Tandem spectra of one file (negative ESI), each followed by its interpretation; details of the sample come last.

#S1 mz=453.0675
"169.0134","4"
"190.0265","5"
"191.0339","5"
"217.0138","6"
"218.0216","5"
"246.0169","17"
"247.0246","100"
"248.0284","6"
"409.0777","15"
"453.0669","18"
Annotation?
Peaks explained: 409.0777 C18H17O11-, 247.0246 C12H7O6-, 169.0134 C7H5O5-. Likely formula C19H18O13 ([M-H]-, ion C19H17O13-). Estimated probability 0.96. Collision energy 27.5.

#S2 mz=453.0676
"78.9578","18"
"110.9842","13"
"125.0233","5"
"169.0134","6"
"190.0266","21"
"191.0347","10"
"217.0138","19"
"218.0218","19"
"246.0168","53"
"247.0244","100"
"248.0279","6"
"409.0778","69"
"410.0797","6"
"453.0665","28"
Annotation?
Assigned ions: 409.0778 C18H17O11-, 247.0244 C12H7O6-, 191.0347 C10H7O4-. Likely formula C19H18O13 ([M-H]-, ion C19H17O13-). Estimated probability 0.95. Collision energy 27.5.

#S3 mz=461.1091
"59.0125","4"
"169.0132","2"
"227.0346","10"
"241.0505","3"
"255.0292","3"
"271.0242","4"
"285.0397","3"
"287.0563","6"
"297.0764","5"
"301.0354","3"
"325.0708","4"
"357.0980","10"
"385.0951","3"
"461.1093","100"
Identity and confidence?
Assigned ions: 357.0980 C19H17O7-, 287.0563 C15H11O6-, 227.0346 C13H7O4-. Likely formula C22H22O11 ([M-H]-, ion C22H21O11-). Estimated probability 0.94. Collision energy 27.5.

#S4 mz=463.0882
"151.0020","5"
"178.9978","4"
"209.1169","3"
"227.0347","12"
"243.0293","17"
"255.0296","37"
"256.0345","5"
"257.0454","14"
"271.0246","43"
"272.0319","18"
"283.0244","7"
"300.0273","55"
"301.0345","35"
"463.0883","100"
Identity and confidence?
Fragments: 257.0454 C14H9O5-, 243.0293 C13H7O5-, 227.0347 C13H7O4-. Likely formula C21H20O12 ([M-H]-, ion C21H19O12-). Likely class: Flavonoids. Estimated probability 0.99. Collision energy 27.5.

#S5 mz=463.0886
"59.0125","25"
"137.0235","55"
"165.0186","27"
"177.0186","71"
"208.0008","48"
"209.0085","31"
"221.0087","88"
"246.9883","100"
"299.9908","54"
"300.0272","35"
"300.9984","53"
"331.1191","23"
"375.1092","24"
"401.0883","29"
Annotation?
Assigned ions: 209.0085 C9H5O6-, 177.0186 C9H5O4-. Likely formula C21H20O12 ([M-H]-, ion C21H19O12-). Estimated probability 0.94. Collision energy 27.5.

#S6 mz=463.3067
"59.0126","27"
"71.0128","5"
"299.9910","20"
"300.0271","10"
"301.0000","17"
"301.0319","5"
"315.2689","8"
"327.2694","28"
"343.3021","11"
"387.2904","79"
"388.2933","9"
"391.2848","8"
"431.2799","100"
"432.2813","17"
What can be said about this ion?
Fragment formulas: 431.2799 C26H39O5-, 387.2904 C25H39O3-, 327.2694 C23H35O-. Ion formula C27H43O6-; adduct and structure open. Estimated probability 0.97. Collision energy 27.5.
Ranked candidates for C26H42O4 [M+HCOO]-: Maxacalcitol, C=C1C(=CC=C2CCCC3(C)C2CCC3C(C)OCCC(C)(C)O)CC(O)CC1O 0.12; something else 0.88

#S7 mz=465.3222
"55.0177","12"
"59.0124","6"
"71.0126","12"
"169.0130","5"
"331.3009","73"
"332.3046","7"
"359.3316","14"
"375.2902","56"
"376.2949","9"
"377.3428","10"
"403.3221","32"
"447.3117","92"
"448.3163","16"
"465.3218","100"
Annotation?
Likely formula C27H46O6 ([M-H]-, ion C27H45O6-). Estimated probability 0.97. Collision energy 27.5.

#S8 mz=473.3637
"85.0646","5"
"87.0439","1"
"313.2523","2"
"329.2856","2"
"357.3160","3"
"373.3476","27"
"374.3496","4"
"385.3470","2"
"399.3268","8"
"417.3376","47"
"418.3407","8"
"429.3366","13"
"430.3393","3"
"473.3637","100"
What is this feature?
Assigned ions: 429.3366 C28H45O3-, 417.3376 C27H45O3-, 399.3268 C27H43O2-, 373.3476 C26H45O-. Ion formula C30H49O4-; adduct and structure open. Estimated probability 0.99. Collision energy 27.5.

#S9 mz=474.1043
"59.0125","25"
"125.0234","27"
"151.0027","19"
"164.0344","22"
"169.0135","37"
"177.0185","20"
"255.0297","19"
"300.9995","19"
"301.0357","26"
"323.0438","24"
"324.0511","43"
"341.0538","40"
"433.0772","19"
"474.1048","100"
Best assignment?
Assigned ions: 433.0772 C20H17O11-, 324.0511 C17H10NO6-, 301.0357 C15H9O7-, 169.0135 C7H5O5-. Likely formula C22H21NO11 ([M-H]-, ion C22H20NO11-). Estimated probability 0.97. Collision energy 27.5.

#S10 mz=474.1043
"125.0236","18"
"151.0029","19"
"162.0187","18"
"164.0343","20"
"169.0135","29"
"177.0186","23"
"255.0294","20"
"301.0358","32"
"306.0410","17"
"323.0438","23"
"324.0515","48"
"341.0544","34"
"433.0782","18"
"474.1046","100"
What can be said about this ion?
Main product ions: 324.0515 C17H10NO6-, 301.0358 C15H9O7-, 169.0135 C7H5O5-. Likely formula C22H21NO11 ([M-H]-, ion C22H20NO11-). Estimated probability 0.97. Collision energy 27.5.

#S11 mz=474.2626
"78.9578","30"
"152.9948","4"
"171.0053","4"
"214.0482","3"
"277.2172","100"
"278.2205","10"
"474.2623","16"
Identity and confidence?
lysophosphatidylethanolamine; LPE 18:3; C23H42NO7P; [M-H]-. Collision energy 27.5.

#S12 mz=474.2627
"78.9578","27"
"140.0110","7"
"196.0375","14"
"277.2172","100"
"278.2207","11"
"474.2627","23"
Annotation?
LPE 18:3, C23H42NO7P, [M-H]-; lysophosphatidylethanolamine by its class-specific fragments. Collision energy 27.5.

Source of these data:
Source given for the study: Triadica sebifera
Instrument: Q Exactive
Title: Reference metabolome of Triadica sebifera, several tissues, redundant spectra removed
